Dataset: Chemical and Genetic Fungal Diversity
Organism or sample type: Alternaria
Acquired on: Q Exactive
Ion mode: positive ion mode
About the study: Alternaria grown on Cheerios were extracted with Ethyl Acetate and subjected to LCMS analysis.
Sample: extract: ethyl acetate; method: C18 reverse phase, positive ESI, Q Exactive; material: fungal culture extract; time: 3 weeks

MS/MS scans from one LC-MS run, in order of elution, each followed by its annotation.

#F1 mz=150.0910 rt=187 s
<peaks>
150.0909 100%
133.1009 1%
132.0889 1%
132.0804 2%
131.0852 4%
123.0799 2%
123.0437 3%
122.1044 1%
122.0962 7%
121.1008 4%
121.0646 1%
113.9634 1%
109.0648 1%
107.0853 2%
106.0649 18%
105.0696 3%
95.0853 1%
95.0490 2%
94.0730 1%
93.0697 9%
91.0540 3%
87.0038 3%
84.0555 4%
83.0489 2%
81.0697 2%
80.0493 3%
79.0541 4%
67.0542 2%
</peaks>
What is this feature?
Composition C9H12NO+; not identified further.
Assigned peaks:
- 150.0909 C9H12NO+ precursor
- 132.0804 C9H10N+
- 123.0799 C8H11O+
- 122.0962 C8H12N+
- 121.0646 C8H9O+
- 109.0648 C7H9O+
- 107.0853 C8H11+
- 106.0649 C7H8N+
- 105.0696 C8H9+
- 95.0853 C7H11+
- 95.0490 C6H7O+
- 93.0697 C7H9+
- 91.0540 C7H7+
- 83.0489 C5H7O+
- 81.0697 C6H9+
- 80.0493 C5H6N+
- 79.0541 C6H7+
- 67.0542 C5H7+

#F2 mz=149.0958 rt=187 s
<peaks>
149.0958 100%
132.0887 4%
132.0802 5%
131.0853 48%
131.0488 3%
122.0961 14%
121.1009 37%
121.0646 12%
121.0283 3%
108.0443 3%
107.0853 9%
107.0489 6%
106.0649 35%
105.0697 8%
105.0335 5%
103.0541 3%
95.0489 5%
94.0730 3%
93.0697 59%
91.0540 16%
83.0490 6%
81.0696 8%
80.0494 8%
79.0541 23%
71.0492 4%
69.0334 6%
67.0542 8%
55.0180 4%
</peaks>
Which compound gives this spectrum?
Composition C10H13O+; not identified further.
Assigned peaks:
- 149.0958 C10H13O+ precursor
- 131.0853 C10H11+
- 121.1009 C9H13+
- 121.0646 C8H9O+
- 107.0853 C8H11+
- 107.0489 C7H7O+
- 105.0697 C8H9+
- 105.0335 C7H5O+
- 103.0541 C8H7+
- 95.0489 C6H7O+
- 93.0697 C7H9+
- 91.0540 C7H7+
- 83.0490 C5H7O+
- 81.0696 C6H9+
- 79.0541 C6H7+
- 71.0492 C4H7O+
- 69.0334 C4H5O+
- 67.0542 C5H7+
- 55.0180 C3H3O+

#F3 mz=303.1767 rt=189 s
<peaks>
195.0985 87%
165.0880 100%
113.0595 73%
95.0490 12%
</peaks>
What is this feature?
C11H23N6O4, [M]+: c1(N(COC)COC)nc(N)nc(N(COC)COC)[nH+]1 or an isomer (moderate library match). Belongs to Organoheterocyclic compounds.
Assigned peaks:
- 165.0880 C6H9N6+
- 95.0490 C6H7O+

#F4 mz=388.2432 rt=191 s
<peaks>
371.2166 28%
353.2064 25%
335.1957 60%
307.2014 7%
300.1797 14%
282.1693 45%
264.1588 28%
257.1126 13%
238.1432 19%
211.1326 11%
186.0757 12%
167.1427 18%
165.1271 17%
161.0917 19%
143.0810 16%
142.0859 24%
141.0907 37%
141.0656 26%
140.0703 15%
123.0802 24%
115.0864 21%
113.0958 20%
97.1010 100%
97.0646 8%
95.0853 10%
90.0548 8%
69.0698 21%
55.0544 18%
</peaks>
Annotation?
C18H34N3O6+; most likely C18H30N2O6 as [M+NH4]+. No structure assigned.
Assigned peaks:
- 371.2166 C18H31N2O6+
- 353.2064 C18H29N2O5+
- 335.1957 C18H27N2O4+
- 307.2014 C17H27N2O3+
- 300.1797 C15H26NO5+
- 282.1693 C15H24NO4+
- 264.1588 C15H22NO3+
- 257.1126 C11H17N2O5+
- 238.1432 C13H20NO3+
- 211.1326 C12H19O3+
- 186.0757 C8H12NO4+
- 167.1427 C11H19O+
- 165.1271 C11H17O+
- 161.0917 C6H13N2O3+
- 143.0810 C6H11N2O2+
- 142.0859 C7H12NO2+
- 141.0907 C8H13O2+
- 141.0656 C6H9N2O2+
- 140.0703 C7H10NO2+
- 123.0802 C8H11O+
- 115.0864 C5H11N2O+
- 113.0958 C7H13O+
- 97.1010 C7H13+
- 97.0646 C6H9O+
- 95.0853 C7H11+
- 90.0548 C3H8NO2+
- 69.0698 C5H9+
- 55.0544 C4H7+

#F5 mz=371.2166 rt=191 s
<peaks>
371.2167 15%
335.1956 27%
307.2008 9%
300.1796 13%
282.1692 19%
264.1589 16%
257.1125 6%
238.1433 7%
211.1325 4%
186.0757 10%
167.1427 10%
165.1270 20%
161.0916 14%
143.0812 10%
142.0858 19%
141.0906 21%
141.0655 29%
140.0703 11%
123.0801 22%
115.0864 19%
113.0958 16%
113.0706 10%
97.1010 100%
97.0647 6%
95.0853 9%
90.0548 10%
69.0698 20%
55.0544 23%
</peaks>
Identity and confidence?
Tentative composition C18H31N2O6+. This ion alone may not settle the call.
Assigned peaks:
- 371.2167 C18H31N2O6+ precursor
- 335.1956 C18H27N2O4+
- 307.2008 C17H27N2O3+
- 300.1796 C15H26NO5+
- 282.1692 C15H24NO4+
- 264.1589 C15H22NO3+
- 257.1125 C11H17N2O5+
- 238.1433 C13H20NO3+
- 211.1325 C12H19O3+
- 186.0757 C8H12NO4+
- 167.1427 C11H19O+
- 165.1270 C11H17O+
- 161.0916 C6H13N2O3+
- 143.0812 C6H11N2O2+
- 142.0858 C7H12NO2+
- 141.0906 C8H13O2+
- 141.0655 C6H9N2O2+
- 140.0703 C7H10NO2+
- 123.0801 C8H11O+
- 115.0864 C5H11N2O+
- 113.0958 C7H13O+
- 113.0706 C5H9N2O+
- 97.1010 C7H13+
- 97.0647 C6H9O+
- 95.0853 C7H11+
- 90.0548 C3H8NO2+
- 69.0698 C5H9+
- 55.0544 C4H7+

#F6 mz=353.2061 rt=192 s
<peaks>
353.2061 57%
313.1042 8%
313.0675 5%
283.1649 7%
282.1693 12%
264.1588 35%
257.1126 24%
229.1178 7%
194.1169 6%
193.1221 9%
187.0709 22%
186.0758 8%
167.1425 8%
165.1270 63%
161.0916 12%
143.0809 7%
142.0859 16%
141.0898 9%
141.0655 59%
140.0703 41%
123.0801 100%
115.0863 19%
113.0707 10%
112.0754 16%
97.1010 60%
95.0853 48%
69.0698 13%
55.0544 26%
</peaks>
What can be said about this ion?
Composition C18H29N2O5+; not identified further.
Assigned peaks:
- 353.2061 C18H29N2O5+ precursor
- 283.1649 C14H23N2O4+
- 282.1693 C15H24NO4+
- 264.1588 C15H22NO3+
- 257.1126 C11H17N2O5+
- 229.1178 C10H17N2O4+
- 194.1169 C11H16NO2+
- 193.1221 C12H17O2+
- 187.0709 C7H11N2O4+
- 186.0758 C8H12NO4+
- 167.1425 C11H19O+
- 165.1270 C11H17O+
- 161.0916 C6H13N2O3+
- 143.0809 C6H11N2O2+
- 142.0859 C7H12NO2+
- 141.0898 C8H13O2+
- 141.0655 C6H9N2O2+
- 140.0703 C7H10NO2+
- 123.0801 C8H11O+
- 115.0863 C5H11N2O+
- 113.0707 C5H9N2O+
- 112.0754 C6H10NO+
- 97.1010 C7H13+
- 95.0853 C7H11+
- 69.0698 C5H9+
- 55.0544 C4H7+

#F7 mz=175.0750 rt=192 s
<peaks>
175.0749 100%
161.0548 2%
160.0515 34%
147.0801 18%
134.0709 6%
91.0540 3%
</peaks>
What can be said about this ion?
Composition C11H11O2+; not identified further.
Assigned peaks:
- 175.0749 C11H11O2+ precursor
- 160.0515 C10H8O2+•
- 147.0801 C10H11O+
- 91.0540 C7H7+

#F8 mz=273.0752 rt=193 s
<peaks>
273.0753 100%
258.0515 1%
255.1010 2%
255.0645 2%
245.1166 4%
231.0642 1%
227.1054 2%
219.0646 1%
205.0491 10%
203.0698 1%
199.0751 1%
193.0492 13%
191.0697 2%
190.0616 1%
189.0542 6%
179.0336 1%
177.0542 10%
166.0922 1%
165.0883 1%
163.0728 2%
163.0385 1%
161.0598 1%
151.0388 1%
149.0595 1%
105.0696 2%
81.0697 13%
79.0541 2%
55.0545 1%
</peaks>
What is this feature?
C15H13O5+; most likely C15H12O5 as [M+H]+. No structure assigned.
Assigned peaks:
- 273.0753 C15H13O5+ precursor
- 255.0645 C15H11O4+
- 231.0642 C13H11O4+
- 219.0646 C12H11O4+
- 205.0491 C11H9O4+
- 203.0698 C12H11O3+
- 199.0751 C13H11O2+
- 193.0492 C10H9O4+
- 191.0697 C11H11O3+
- 189.0542 C11H9O3+
- 179.0336 C9H7O4+
- 177.0542 C10H9O3+
- 163.0385 C9H7O3+
- 161.0598 C10H9O2+
- 151.0388 C8H7O3+
- 149.0595 C9H9O2+
- 105.0696 C8H9+
- 79.0541 C6H7+
- 55.0545 C4H7+

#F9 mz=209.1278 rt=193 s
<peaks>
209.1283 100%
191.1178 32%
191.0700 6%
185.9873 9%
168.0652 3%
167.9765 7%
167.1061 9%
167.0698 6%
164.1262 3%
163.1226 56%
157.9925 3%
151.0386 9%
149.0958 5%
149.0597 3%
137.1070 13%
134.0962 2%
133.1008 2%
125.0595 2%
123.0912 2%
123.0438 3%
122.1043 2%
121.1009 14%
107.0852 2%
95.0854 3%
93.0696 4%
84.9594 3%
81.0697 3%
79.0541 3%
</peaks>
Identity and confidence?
Composition C11H17N2O2+; not identified further.
Assigned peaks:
- 209.1283 C11H17N2O2+ precursor
- 191.1178 C11H15N2O+
- 167.1061 C10H15O2+
- 163.1226 C10H15N2+
- 149.0958 C10H13O+
- 149.0597 C9H9O2+
- 137.1070 C8H13N2+
- 134.0962 C9H12N+
- 133.1008 C10H13+
- 125.0595 C7H9O2+
- 123.0912 C7H11N2+
- 123.0438 C7H7O2+
- 121.1009 C9H13+
- 107.0852 C8H11+
- 95.0854 C7H11+
- 93.0696 C7H9+
- 81.0697 C6H9+
- 79.0541 C6H7+

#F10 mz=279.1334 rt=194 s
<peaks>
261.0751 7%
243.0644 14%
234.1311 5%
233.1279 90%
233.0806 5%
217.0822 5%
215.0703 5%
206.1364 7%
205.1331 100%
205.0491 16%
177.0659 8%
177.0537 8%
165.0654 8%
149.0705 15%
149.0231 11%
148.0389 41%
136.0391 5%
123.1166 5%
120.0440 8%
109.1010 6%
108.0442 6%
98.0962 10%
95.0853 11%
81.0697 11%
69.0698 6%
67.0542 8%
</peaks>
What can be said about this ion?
Tentative composition C14H19N2O4+.
Assigned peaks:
- 233.1279 C13H17N2O2+
- 233.0806 C13H13O4+
- 215.0703 C13H11O3+
- 205.1331 C12H17N2O+
- 205.0491 C11H9O4+
- 177.0659 C9H9N2O2+
- 177.0537 C10H9O3+
- 165.0654 C8H9N2O2+
- 149.0705 C8H9N2O+
- 149.0231 C8H5O3+
- 148.0389 C8H6NO2+
- 136.0391 C7H6NO2+
- 123.1166 C9H15+
- 120.0440 C7H6NO+
- 109.1010 C8H13+
- 108.0442 C6H6NO+
- 98.0962 C6H12N+
- 95.0853 C7H11+
- 81.0697 C6H9+
- 69.0698 C5H9+
- 67.0542 C5H7+

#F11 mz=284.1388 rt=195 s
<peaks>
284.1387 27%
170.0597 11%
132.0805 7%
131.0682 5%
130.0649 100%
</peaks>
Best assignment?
[M+H]+, C16H17N3O2, O=C1NC(Cc2c[nH]c3ccccc23)C(=O)N2CCCC12, cyclo(L-Trp-L-Pro) [level 2].
Assigned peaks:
- 284.1387 C16H18N3O2+ precursor
- 170.0597 C11H8NO+
- 132.0805 C9H10N+
- 130.0649 C9H8N+ indolylmethyl (quinolinium)

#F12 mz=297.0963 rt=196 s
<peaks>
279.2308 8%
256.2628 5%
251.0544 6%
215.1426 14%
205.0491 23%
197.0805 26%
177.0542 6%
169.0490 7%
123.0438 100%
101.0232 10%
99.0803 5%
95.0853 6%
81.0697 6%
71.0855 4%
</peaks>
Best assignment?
Composition C14H17O7+; not identified further.
Assigned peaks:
- 251.0544 C12H11O6+
- 205.0491 C11H9O4+
- 197.0805 C10H13O4+
- 177.0542 C10H9O3+
- 169.0490 C8H9O4+
- 123.0438 C7H7O2+
- 101.0232 C4H5O3+
- 99.0803 C6H11O+
- 95.0853 C7H11+
- 81.0697 C6H9+
- 71.0855 C5H11+

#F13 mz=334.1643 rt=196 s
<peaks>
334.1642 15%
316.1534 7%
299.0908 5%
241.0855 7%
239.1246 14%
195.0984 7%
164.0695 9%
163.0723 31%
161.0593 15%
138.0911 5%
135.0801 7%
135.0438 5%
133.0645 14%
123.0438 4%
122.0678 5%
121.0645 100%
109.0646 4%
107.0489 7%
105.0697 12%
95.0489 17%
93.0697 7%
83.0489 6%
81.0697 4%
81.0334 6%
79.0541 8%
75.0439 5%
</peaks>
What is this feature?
Composition C18H24NO5+; not identified further.
Assigned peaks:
- 334.1642 C18H24NO5+ precursor
- 316.1534 C18H22NO4+
- 241.0855 C15H13O3+
- 164.0695 C9H10NO2+
- 161.0593 C10H9O2+
- 138.0911 C8H12NO+
- 135.0801 C9H11O+
- 135.0438 C8H7O2+
- 133.0645 C9H9O+
- 123.0438 C7H7O2+
- 121.0645 C8H9O+
- 109.0646 C7H9O+
- 107.0489 C7H7O+
- 105.0697 C8H9+
- 95.0489 C6H7O+
- 93.0697 C7H9+
- 83.0489 C5H7O+
- 81.0697 C6H9+
- 81.0334 C5H5O+
- 79.0541 C6H7+
- 75.0439 C3H7O2+

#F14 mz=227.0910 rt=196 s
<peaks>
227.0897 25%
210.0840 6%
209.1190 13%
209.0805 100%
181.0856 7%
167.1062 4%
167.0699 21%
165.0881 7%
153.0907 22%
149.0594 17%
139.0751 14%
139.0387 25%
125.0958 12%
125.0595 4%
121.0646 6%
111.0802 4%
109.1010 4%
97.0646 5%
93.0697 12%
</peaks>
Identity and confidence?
C11H15O5+; most likely C11H14O5 as [M+H]+. No structure assigned.
Assigned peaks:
- 227.0897 C11H15O5+ precursor
- 209.0805 C11H13O4+
- 181.0856 C10H13O3+
- 167.0699 C9H11O3+
- 153.0907 C9H13O2+
- 149.0594 C9H9O2+
- 139.0751 C8H11O2+
- 139.0387 C7H7O3+
- 125.0958 C8H13O+
- 125.0595 C7H9O2+
- 121.0646 C8H9O+
- 111.0802 C7H11O+
- 109.1010 C8H13+
- 97.0646 C6H9O+
- 93.0697 C7H9+

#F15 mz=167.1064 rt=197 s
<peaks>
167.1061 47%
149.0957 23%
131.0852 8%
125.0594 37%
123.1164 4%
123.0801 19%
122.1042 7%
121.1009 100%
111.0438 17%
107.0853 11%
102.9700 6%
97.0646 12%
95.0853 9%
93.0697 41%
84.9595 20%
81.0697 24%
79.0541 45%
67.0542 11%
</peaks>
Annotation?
Composition C10H15O2+; not identified further.
Assigned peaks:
- 167.1061 C10H15O2+ precursor
- 149.0957 C10H13O+
- 131.0852 C10H11+
- 125.0594 C7H9O2+
- 123.1164 C9H15+
- 123.0801 C8H11O+
- 121.1009 C9H13+
- 111.0438 C6H7O2+
- 107.0853 C8H11+
- 97.0646 C6H9O+
- 95.0853 C7H11+
- 93.0697 C7H9+
- 81.0697 C6H9+
- 79.0541 C6H7+
- 67.0542 C5H7+

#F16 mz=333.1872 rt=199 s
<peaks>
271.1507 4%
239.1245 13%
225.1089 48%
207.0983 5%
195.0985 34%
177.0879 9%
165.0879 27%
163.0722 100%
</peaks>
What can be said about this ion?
C12H25N6O5+; most likely C12H24N6O5 as [M+H]+. No structure assigned.
Assigned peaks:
- 271.1507 C10H19N6O3+
- 239.1245 C9H15N6O2+
- 177.0879 C7H9N6+
- 165.0879 C6H9N6+
- 163.0722 C6H7N6+
Structure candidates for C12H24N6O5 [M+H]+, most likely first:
- COCN(COC)c1nc(NCO)nc(N(COC)COC)n1 0.47
- COCNc1nc(N(CO)COC)nc(N(COC)COC)n1 0.30
- something else 0.23

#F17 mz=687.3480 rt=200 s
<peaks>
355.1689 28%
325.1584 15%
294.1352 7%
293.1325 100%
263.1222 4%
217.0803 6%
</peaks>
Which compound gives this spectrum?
C24H48N12NaO10+; most likely C12H24N6O5 as [2M+Na]+. No structure assigned. This ion alone may not settle the call.
Assigned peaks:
- 263.1222 C9H16N6NaO2+
- 217.0803 C7H10N6NaO+

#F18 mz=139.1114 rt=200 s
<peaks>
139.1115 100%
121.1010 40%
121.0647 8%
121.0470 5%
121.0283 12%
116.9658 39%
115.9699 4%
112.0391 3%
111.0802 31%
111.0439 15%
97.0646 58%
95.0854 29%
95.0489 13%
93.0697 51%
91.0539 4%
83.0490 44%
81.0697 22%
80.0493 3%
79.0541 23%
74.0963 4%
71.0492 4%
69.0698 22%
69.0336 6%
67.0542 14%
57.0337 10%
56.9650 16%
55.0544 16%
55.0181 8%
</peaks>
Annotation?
Composition C9H15O+; not identified further.
Assigned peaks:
- 139.1115 C9H15O+ precursor
- 121.1010 C9H13+
- 111.0802 C7H11O+
- 97.0646 C6H9O+
- 95.0854 C7H11+
- 95.0489 C6H7O+
- 93.0697 C7H9+
- 91.0539 C7H7+
- 83.0490 C5H7O+
- 81.0697 C6H9+
- 79.0541 C6H7+
- 71.0492 C4H7O+
- 69.0698 C5H9+
- 69.0336 C4H5O+
- 67.0542 C5H7+
- 57.0337 C3H5O+
- 55.0544 C4H7+
- 55.0181 C3H3O+

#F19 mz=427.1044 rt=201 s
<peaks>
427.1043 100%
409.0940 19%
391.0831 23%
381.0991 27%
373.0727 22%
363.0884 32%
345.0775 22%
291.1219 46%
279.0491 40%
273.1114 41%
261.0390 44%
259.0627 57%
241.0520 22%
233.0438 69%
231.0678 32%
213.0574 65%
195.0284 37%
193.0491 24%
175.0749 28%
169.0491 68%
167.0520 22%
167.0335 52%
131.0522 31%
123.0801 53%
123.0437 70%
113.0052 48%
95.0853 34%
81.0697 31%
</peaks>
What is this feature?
Composition C19H23O9S+; not identified further.
Assigned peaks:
- 427.1043 C19H23O9S+ precursor
- 409.0940 C19H21O8S+
- 391.0831 C19H19O7S+
- 381.0991 C18H21O7S+
- 373.0727 C19H17O6S+
- 363.0884 C18H19O6S+
- 345.0775 C18H17O5S+
- 291.1219 C16H19O5+
- 279.0491 C13H11O7+
- 273.1114 C16H17O4+
- 261.0390 C13H9O6+
- 259.0627 C11H15O5S+
- 241.0520 C11H13O4S+
- 233.0438 C12H9O5+
- 231.0678 C10H15O4S+
- 213.0574 C10H13O3S+
- 195.0284 C9H7O5+
- 193.0491 C10H9O4+
- 175.0749 C11H11O2+
- 169.0491 C8H9O4+
- 167.0520 C9H11OS+
- 167.0335 C8H7O4+
- 131.0522 C6H11OS+
- 123.0801 C8H11O+
- 123.0437 C7H7O2+
- 113.0052 C5H5OS+
- 95.0853 C7H11+
- 81.0697 C6H9+

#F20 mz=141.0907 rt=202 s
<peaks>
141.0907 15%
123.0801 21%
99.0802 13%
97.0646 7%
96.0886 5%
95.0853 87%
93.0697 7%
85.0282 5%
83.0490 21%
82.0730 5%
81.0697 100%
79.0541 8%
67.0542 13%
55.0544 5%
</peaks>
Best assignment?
Composition C8H13O2+; not identified further.
Assigned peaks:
- 141.0907 C8H13O2+ precursor
- 123.0801 C8H11O+
- 99.0802 C6H11O+
- 97.0646 C6H9O+
- 95.0853 C7H11+
- 93.0697 C7H9+
- 85.0282 C4H5O2+
- 83.0490 C5H7O+
- 81.0697 C6H9+
- 79.0541 C6H7+
- 67.0542 C5H7+
- 55.0544 C4H7+

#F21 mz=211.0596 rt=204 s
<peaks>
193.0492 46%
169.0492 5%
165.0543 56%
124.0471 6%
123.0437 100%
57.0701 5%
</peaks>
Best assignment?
C10H11O5+; most likely C10H10O5 as [M+H]+. No structure assigned.
Assigned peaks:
- 193.0492 C10H9O4+
- 169.0492 C8H9O4+
- 165.0543 C9H9O3+
- 123.0437 C7H7O2+

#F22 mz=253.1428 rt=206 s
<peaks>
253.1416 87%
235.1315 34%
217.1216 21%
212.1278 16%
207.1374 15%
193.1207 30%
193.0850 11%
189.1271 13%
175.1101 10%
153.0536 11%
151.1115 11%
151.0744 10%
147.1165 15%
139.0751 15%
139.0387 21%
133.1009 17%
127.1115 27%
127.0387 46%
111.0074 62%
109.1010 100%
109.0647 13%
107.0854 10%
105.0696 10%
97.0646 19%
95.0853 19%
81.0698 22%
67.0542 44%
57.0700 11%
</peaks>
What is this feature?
C14H21O4+; most likely C14H20O4 as [M+H]+. No structure assigned.
Assigned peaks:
- 253.1416 C14H21O4+ precursor
- 235.1315 C14H19O3+
- 217.1216 C14H17O2+
- 207.1374 C13H19O2+
- 193.0850 C11H13O3+
- 189.1271 C13H17O+
- 153.0536 C8H9O3+
- 151.1115 C10H15O+
- 151.0744 C9H11O2+
- 147.1165 C11H15+
- 139.0751 C8H11O2+
- 139.0387 C7H7O3+
- 133.1009 C10H13+
- 127.1115 C8H15O+
- 127.0387 C6H7O3+
- 111.0074 C5H3O3+
- 109.1010 C8H13+
- 109.0647 C7H9O+
- 107.0854 C8H11+
- 105.0696 C8H9+
- 97.0646 C6H9O+
- 95.0853 C7H11+
- 81.0698 C6H9+
- 67.0542 C5H7+
- 57.0700 C4H9+
Structure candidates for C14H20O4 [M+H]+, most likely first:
- CCC(C)C=C(C)C(O)Cc1cc(O)cc(=O)o1 0.13
- O=c1cc(O)cc(CCCCCCCC2CO2)o1 (in silico) 0.12
- 4-hydroxy-6-(2-oxononyl)pyran-2-one, CCCCCCCC(=O)Cc1cc(O)cc(=O)o1 0.07
- 6-(2-cyclohexyl-2-hydroxypropyl)-4-hydroxypyran-2-one, CC(O)(Cc1cc(O)cc(=O)o1)C1CCCCC1 0.06
- something else 0.62
